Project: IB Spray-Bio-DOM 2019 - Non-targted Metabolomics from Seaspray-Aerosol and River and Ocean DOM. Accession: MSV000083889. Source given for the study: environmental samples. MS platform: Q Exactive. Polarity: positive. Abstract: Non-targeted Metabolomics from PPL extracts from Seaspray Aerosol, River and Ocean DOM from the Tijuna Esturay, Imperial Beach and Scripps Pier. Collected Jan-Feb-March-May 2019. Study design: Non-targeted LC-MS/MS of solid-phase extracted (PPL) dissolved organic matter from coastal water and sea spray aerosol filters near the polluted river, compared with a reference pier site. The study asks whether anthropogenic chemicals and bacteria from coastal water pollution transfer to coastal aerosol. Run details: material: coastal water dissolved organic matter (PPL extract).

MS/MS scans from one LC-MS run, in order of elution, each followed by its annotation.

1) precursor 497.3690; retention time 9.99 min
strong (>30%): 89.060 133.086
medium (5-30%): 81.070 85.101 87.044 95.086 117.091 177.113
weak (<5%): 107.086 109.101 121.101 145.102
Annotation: Composition C25H53O9+; not identified further. Class: Organooxygen compounds. Estimated probability 0.99.
Annotated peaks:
81.070 C6H9+
85.101 C6H13+
87.044 C4H7O2+
89.060 C4H9O2+
95.086 C7H11+
107.086 C8H11+
109.101 C8H13+
117.091 C6H13O2+
121.101 C9H13+
145.102 C11H13+
177.113 C8H17O4+

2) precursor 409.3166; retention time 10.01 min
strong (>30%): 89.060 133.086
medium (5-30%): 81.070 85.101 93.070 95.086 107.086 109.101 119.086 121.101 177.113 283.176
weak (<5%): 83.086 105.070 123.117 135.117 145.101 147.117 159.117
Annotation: Ion C21H45O7+, likely [M+H]+ of C21H44O7; structure open. Class: Organooxygen compounds. Estimated probability 0.98.
Annotated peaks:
81.070 C6H9+
83.086 C6H11+
85.101 C6H13+
89.060 C4H9O2+
93.070 C7H9+
95.086 C7H11+
105.070 C8H9+
107.086 C8H11+
109.101 C8H13+
119.086 C9H11+
121.101 C9H13+
123.117 C9H15+
135.117 C10H15+
145.101 C11H13+
147.117 C11H15+
159.117 C12H15+
177.113 C8H17O4+
283.176 C12H27O7+
Possible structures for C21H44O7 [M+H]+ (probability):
CCCCCCCCCOCCOCCOCCOCCOCCOCCO (0.37)
not listed (0.63)

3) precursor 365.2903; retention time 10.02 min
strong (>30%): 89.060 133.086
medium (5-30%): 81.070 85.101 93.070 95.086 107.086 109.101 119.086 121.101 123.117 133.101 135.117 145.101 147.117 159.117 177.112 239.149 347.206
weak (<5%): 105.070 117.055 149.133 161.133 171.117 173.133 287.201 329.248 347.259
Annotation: Ion C19H41O6+, likely [M+H]+ of C19H40O6; structure open. Class: Organooxygen compounds. Estimated probability 0.94.
Annotated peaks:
81.070 C6H9+
85.101 C6H13+
89.060 C4H9O2+
93.070 C7H9+
95.086 C7H11+
105.070 C8H9+
107.086 C8H11+
109.101 C8H13+
117.055 C5H9O3+
119.086 C9H11+
121.101 C9H13+
123.117 C9H15+
135.117 C10H15+
145.101 C11H13+
147.117 C11H15+
149.133 C11H17+
159.117 C12H15+
161.133 C12H17+
171.117 C13H15+
173.133 C13H17+
177.112 C8H17O4+
239.149 C10H23O6+
Possible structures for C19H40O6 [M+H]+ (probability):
3,6,9,12,15-Pentaoxatetracosan-1-ol, CCCCCCCCCOCCOCCOCCOCCOCCO (0.44)
CCCCCC(C)CCOCCOCCOCCOCCOCCO (0.06)
CCCCCCC(C)COCCOCCOCCOCCOCCO (0.04)
CC(C)CCCCCCOCCOCCOCCOCCOCCO (0.04)
CCC(C)CCCCCOCCOCCOCCOCCOCCO (0.03)
not listed (0.39)

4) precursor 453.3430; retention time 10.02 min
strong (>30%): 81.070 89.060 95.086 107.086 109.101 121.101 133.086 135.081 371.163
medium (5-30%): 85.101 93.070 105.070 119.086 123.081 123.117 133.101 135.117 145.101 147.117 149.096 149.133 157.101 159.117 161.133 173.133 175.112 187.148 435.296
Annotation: Ion C23H49O8+, likely [M+H]+ of C23H48O8; structure open. Estimated probability 0.93.
Annotated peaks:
81.070 C6H9+
85.101 C6H13+
89.060 C4H9O2+
93.070 C7H9+
95.086 C7H11+
105.070 C8H9+
107.086 C8H11+
109.101 C8H13+
119.086 C9H11+
121.101 C9H13+
123.081 C8H11O+
123.117 C9H15+
135.081 C9H11O+
135.117 C10H15+
145.101 C11H13+
147.117 C11H15+
149.096 C10H13O+
149.133 C11H17+
157.101 C12H13+
159.117 C12H15+
161.133 C12H17+
173.133 C13H17+
175.112 C12H15O+
187.148 C14H19+
Possible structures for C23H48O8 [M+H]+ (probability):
CCCCCCCCCOCCOCCOCCOCCOCCOCCOCCO (0.19)
not listed (0.81)

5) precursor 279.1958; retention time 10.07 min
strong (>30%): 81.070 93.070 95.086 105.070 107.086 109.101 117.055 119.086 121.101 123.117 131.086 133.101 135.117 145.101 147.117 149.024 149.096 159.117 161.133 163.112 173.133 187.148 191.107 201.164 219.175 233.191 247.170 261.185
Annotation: Level 3: related to the [M+H-H2O]+ ion of 5-hydroxyculmorin, CC1(C)C(O)CCC2(C)C3C(O)CC2(C)C(O)C31, with +C2H2O (+42.0106 Da). (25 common, 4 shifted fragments) Ion formula C17H27O3+. Treat the relationship as a lead only.
Annotated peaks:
81.070 C6H9+
93.070 C7H9+
95.086 C7H11+
105.070 C8H9+
107.086 C8H11+
109.101 C8H13+
119.086 C9H11+
121.101 C9H13+
123.117 C9H15+
131.086 C10H11+
135.117 C10H15+
145.101 C11H13+
147.117 C11H15+
149.096 C10H13O+
159.117 C12H15+
161.133 C12H17+
163.112 C11H15O+
173.133 C13H17+
191.107 C12H15O2+ (loss of C5H12O)
201.164 C15H21+ (loss of C2H6O3)
219.175 C15H23O+ (loss of C2H4O2)
233.191 C16H25O+ (loss of CH2O2)
261.185 C17H25O2+ (loss of H2O)

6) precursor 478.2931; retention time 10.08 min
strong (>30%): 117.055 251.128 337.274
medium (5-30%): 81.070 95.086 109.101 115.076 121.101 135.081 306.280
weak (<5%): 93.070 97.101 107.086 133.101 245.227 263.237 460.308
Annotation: Fragments are those of a lysophosphatidylethanolamine. Mass fits LPE 18:2, C23H44NO7P, as [M+H]+.
Annotated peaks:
81.070 C6H9+
93.070 C7H9+
95.086 C7H11+
97.101 C7H13+
107.086 C8H11+
109.101 C8H13+
115.076 C6H11O2+
117.055 C5H9O3+
121.101 C9H13+
135.081 C9H11O+
245.227 C18H29+
251.128 C14H19O4+
263.237 C18H31O+
306.280 C20H36NO+
337.274 C21H37O3+

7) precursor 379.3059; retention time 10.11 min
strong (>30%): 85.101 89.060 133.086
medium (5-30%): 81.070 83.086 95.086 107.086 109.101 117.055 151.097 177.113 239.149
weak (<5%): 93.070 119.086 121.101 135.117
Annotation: Composition C20H43O6+; not identified further. Class: Organooxygen compounds. Estimated probability 1.00.
Annotated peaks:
81.070 C6H9+
83.086 C6H11+
85.101 C6H13+
89.060 C4H9O2+
93.070 C7H9+
95.086 C7H11+
107.086 C8H11+
109.101 C8H13+
117.055 C5H9O3+
119.086 C9H11+
121.101 C9H13+
135.117 C10H15+
151.097 C6H15O4+
177.113 C8H17O4+
239.149 C10H23O6+

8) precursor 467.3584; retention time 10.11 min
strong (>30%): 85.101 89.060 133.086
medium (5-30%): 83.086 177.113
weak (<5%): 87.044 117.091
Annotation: Ion C24H51O8+, likely [M+H]+ of C24H50O8; structure open. Class: Organooxygen compounds. Estimated probability 0.97.
Annotated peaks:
83.086 C6H11+
85.101 C6H13+
87.044 C4H7O2+
89.060 C4H9O2+
117.091 C6H13O2+
177.113 C8H17O4+
Possible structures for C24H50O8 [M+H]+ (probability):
CCCCCCCCCCOCCOCCOCCOCCOCCOCCOCCO (0.47)
not listed (0.53)

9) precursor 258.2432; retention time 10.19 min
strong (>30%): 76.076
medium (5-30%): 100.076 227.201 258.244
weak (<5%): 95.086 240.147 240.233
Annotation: Level 3: C15H31NO2 | [M+H]+ | Lauric isopropanolamide or isomer | CCCCCCCCCCCC(=O)NCC(C)O Chain isomers are possible. Class: Lipids and lipid-like molecules > Fatty Acyls.
Annotated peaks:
76.076 C3H10NO+
95.086 C7H11+
240.233 C15H30NO+ (loss of H2O)
258.244 precursor

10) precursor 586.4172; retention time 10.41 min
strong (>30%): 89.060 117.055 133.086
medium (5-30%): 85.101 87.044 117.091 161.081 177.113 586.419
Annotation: Ion C28H60NO11+, likely [M+NH4]+ of C28H56O11; structure open. Class: Carboxylic acids and derivatives. Estimated probability 0.97.
Annotated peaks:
85.101 C6H13+
87.044 C4H7O2+
89.060 C4H9O2+
117.055 C5H9O3+
117.091 C6H13O2+
161.081 C7H13O4+
177.113 C8H17O4+
586.419 precursor
Possible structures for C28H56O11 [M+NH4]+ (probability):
CCCCCCCCCOCCOCCOCCOCCOCCOCCOCCOCCOCC(=O)OC (in silico) (0.22)
not listed (0.78)

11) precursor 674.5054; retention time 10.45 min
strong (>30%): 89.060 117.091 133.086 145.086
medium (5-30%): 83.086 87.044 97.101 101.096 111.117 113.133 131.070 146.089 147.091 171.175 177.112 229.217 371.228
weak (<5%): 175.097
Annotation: Ion C33H72NO12+, likely [M+NH4]+ of C33H68O12; structure open. Class: Organooxygen compounds. Estimated probability 0.97.
Annotated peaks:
83.086 C6H11+
87.044 C4H7O2+
89.060 C4H9O2+
97.101 C7H13+
101.096 C6H13O+
111.117 C8H15+
113.133 C8H17+
117.091 C6H13O2+
131.070 C6H11O3+
145.086 C7H13O3+
171.175 C11H23O+
175.097 C8H15O4+
177.112 C8H17O4+
229.217 C14H29O2+
371.228 C16H35O9+
Possible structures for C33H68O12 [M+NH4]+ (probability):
CCCCCCCCOCC(C)OCC(C)OCC(C)OCCOCCOCCOCCOCCOCCOCCOCCO (in silico) (0.15)
not listed (0.85)

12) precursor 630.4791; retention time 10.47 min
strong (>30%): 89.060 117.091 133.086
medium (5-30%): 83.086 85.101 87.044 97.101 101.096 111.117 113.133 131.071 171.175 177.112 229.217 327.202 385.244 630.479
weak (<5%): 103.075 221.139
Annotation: Level 3: related to the [M+NH4]+ ion of Polidocanol, CCCCCCCCCCCCOCCOCCOCCOCCOCCOCCOCCOCCOCCO, with +CH2O (+30.0106 Da). (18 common, 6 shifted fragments) Formula C31H64O11, [M+NH4]+. The formula is firmer than the structure.
Annotated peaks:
83.086 C6H11+
85.101 C6H13+
87.044 C4H7O2+
89.060 C4H9O2+
97.101 C7H13+
101.096 C6H13O+
103.075 C5H11O2+
111.117 C8H15+
113.133 C8H17+
117.091 C6H13O2+
131.071 C6H11O3+
177.112 C8H17O4+
221.139 C10H21O5+
327.202 C14H31O8+
630.479 precursor

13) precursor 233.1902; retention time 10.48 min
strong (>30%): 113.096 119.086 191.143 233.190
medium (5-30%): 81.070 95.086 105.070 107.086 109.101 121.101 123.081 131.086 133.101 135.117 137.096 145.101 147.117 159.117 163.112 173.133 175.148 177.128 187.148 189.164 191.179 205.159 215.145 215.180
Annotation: Composition C16H25O+; not identified further. Estimated probability 1.00.
Annotated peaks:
81.070 C6H9+
95.086 C7H11+
105.070 C8H9+
107.086 C8H11+
109.101 C8H13+
113.096 C7H13O+
119.086 C9H11+
121.101 C9H13+
123.081 C8H11O+
131.086 C10H11+
135.117 C10H15+ (loss of C6H10O)
137.096 C9H13O+ (loss of C7H12)
145.101 C11H13+ (loss of C5H12O)
147.117 C11H15+ (loss of C5H10O)
159.117 C12H15+ (loss of C4H10O)
163.112 C11H15O+ (loss of C5H10)
173.133 C13H17+ (loss of C3H8O)
175.148 C13H19+ (loss of C3H6O)
177.128 C12H17O+ (loss of C4H8)
187.148 C14H19+ (loss of C2H6O)
189.164 C14H21+ (loss of C2H4O)
191.143 C13H19O+ (loss of C3H6)
191.179 C14H23+ (loss of C2H2O)
205.159 C14H21O+ (loss of C2H4)
215.180 C16H23+ (loss of H2O)
233.190 precursor

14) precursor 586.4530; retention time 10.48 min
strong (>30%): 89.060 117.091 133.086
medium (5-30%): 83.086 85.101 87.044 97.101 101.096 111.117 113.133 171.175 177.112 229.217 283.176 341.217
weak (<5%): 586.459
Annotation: Ion C29H64NO10+, likely [M+NH4]+ of C29H60O10; structure open. Class: Organooxygen compounds. Estimated probability 0.99.
Annotated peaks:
83.086 C6H11+
85.101 C6H13+
87.044 C4H7O2+
89.060 C4H9O2+
97.101 C7H13+
101.096 C6H13O+
111.117 C8H15+
113.133 C8H17+
117.091 C6H13O2+
171.175 C11H23O+
177.112 C8H17O4+
229.217 C14H29O2+
283.176 C12H27O7+
341.217 C15H33O8+
586.459 precursor
Possible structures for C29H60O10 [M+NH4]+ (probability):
CCCCCCCCOCC(C)OCC(C)OCC(C)OCCOCCOCCOCCOCCOCCO (in silico) (0.21)
not listed (0.79)

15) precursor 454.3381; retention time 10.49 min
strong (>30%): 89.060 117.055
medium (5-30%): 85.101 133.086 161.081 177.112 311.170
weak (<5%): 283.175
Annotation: Ion C22H48NO8+, likely [M+NH4]+ of C22H44O8; structure open. Class: Carboxylic acids and derivatives. Estimated probability 0.98.
Annotated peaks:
85.101 C6H13+
89.060 C4H9O2+
117.055 C5H9O3+
161.081 C7H13O4+
177.112 C8H17O4+
283.175 C12H27O7+
311.170 C13H27O8+
Possible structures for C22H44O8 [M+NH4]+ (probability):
CCCCCCCCCOCCOCCOCCOCCOCCOCC(=O)OC (in silico) (0.22)
not listed (0.78)

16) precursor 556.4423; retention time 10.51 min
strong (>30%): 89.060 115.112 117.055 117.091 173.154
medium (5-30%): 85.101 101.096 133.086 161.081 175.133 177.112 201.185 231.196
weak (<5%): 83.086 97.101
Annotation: Ion C28H62NO9+, likely [M+NH4]+ of C28H58O9; structure open. Class: Organooxygen compounds. Estimated probability 0.93.
Annotated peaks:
83.086 C6H11+
85.101 C6H13+
89.060 C4H9O2+
97.101 C7H13+
101.096 C6H13O+
115.112 C7H15O+
117.055 C5H9O3+
117.091 C6H13O2+
161.081 C7H13O4+
173.154 C10H21O2+
175.133 C9H19O3+
177.112 C8H17O4+
201.185 C12H25O2+
231.196 C13H27O3+
Possible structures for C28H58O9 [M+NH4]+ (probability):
CCCCOCC(C)OCC(C)OCC(C)OCC(C)OCC(C)OCC(C)OCC(C)OCC(C)O (0.10)
not listed (0.90)

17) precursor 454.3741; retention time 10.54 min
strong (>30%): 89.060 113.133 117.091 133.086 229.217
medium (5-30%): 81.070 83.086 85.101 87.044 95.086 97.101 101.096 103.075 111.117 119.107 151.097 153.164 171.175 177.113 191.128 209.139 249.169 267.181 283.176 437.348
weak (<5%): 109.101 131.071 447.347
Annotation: Ion C23H52NO7+, likely [M+NH4]+ of C23H48O7; structure open. Class: Organooxygen compounds. Estimated probability 0.99.
Annotated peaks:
81.070 C6H9+
83.086 C6H11+
85.101 C6H13+
87.044 C4H7O2+
89.060 C4H9O2+
95.086 C7H11+
97.101 C7H13+
101.096 C6H13O+
103.075 C5H11O2+
109.101 C8H13+
111.117 C8H15+
113.133 C8H17+
117.091 C6H13O2+
119.107 C6H15O2+
131.071 C6H11O3+
151.097 C6H15O4+
153.164 C11H21+
171.175 C11H23O+
177.113 C8H17O4+
191.128 C9H19O4+
209.139 C9H21O5+
229.217 C14H29O2+
249.169 C12H25O5+
267.181 C12H27O6+
283.176 C12H27O7+
437.348 C23H49O7+ (loss of NH3)
Possible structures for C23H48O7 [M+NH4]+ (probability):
CCCCCCCCOCC(C)OCC(C)OCC(C)OCCOCCOCCO (in silico) (0.19)
not listed (0.81)

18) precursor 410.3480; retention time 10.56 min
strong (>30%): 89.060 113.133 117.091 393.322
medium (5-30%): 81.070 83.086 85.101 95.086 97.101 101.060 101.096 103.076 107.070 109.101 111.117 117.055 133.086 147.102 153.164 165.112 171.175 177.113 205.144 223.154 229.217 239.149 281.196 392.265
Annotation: Ion C21H48NO6+, likely [M+NH4]+ of C21H44O6; structure open. Class: Organooxygen compounds. Estimated probability 0.99.
Annotated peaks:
81.070 C6H9+
83.086 C6H11+
85.101 C6H13+
95.086 C7H11+
97.101 C7H13+
101.060 C5H9O2+
101.096 C6H13O+
103.076 C5H11O2+
107.070 C4H11O3+
109.101 C8H13+
111.117 C8H15+
113.133 C8H17+
117.055 C5H9O3+
117.091 C6H13O2+
147.102 C7H15O3+
153.164 C11H21+
165.112 C7H17O4+
171.175 C11H23O+
205.144 C10H21O4+
223.154 C10H23O5+
239.149 C10H23O6+
281.196 C13H29O6+
393.322 C21H45O6+ (loss of NH3)
Possible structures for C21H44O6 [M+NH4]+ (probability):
CCCCCCCCOCC(C)OCC(C)OCC(C)OCCOCCO (in silico) (0.10)
not listed (0.90)

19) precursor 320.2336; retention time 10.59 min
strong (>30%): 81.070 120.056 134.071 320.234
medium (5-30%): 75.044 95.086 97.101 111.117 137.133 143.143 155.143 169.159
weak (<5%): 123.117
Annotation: Ion C18H30N3O2+, likely [M+H]+ of C18H29N3O2; structure open. Class: Benzotriazoles. Estimated probability 0.96.
Annotated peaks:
75.044 C3H7O2+
81.070 C6H9+
95.086 C7H11+
97.101 C7H13+
111.117 C8H15+
120.056 C6H6N3+
123.117 C9H15+
134.071 C7H8N3+
137.133 C10H17+
143.143 C9H19O+
155.143 C10H19O+
169.159 C11H21O+
320.234 precursor

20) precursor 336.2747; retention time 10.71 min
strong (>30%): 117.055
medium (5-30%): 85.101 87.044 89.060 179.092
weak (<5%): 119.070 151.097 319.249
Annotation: Ion C17H38NO5+, likely [M+NH4]+ of C17H34O5; structure open. Estimated probability 0.98.
Annotated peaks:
85.101 C6H13+
87.044 C4H7O2+
117.055 C5H9O3+
119.070 C5H11O3+
151.097 C6H15O4+
179.092 C7H15O5+
Possible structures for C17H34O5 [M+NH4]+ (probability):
methyl 2-[2-(2-decoxyethoxy)ethoxy]acetate, CCCCCCCCCCOCCOCCOCC(=O)OC (0.22)
not listed (0.78)

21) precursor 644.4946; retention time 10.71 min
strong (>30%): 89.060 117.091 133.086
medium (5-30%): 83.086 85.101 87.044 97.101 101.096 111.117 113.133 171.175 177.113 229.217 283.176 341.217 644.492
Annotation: Ion C32H70NO11+, likely [M+NH4]+ of C32H66O11; structure open. Class: Organooxygen compounds. Estimated probability 0.99.
Annotated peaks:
83.086 C6H11+
85.101 C6H13+
87.044 C4H7O2+
89.060 C4H9O2+
97.101 C7H13+
101.096 C6H13O+
111.117 C8H15+
113.133 C8H17+
117.091 C6H13O2+
171.175 C11H23O+
177.113 C8H17O4+
229.217 C14H29O2+
283.176 C12H27O7+
341.217 C15H33O8+
644.492 precursor
Possible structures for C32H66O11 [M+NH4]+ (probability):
CCCCCCCCOCC(C)OCC(C)OCC(C)OCC(C)OCCOCCOCCOCCOCCOCCO (in silico) (0.20)
not listed (0.80)

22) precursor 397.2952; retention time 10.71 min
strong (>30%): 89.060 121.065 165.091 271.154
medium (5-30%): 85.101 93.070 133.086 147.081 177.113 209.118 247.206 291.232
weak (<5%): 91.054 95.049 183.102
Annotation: Composition C23H41O5+; not identified further. Estimated probability 1.00.
Annotated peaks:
85.101 C6H13+
91.054 C7H7+
93.070 C7H9+
95.049 C6H7O+
121.065 C8H9O+
147.081 C10H11O+
165.091 C10H13O2+
183.102 C10H15O3+
209.118 C12H17O3+
247.206 C17H27O+
271.154 C14H23O5+
291.232 C19H31O2+
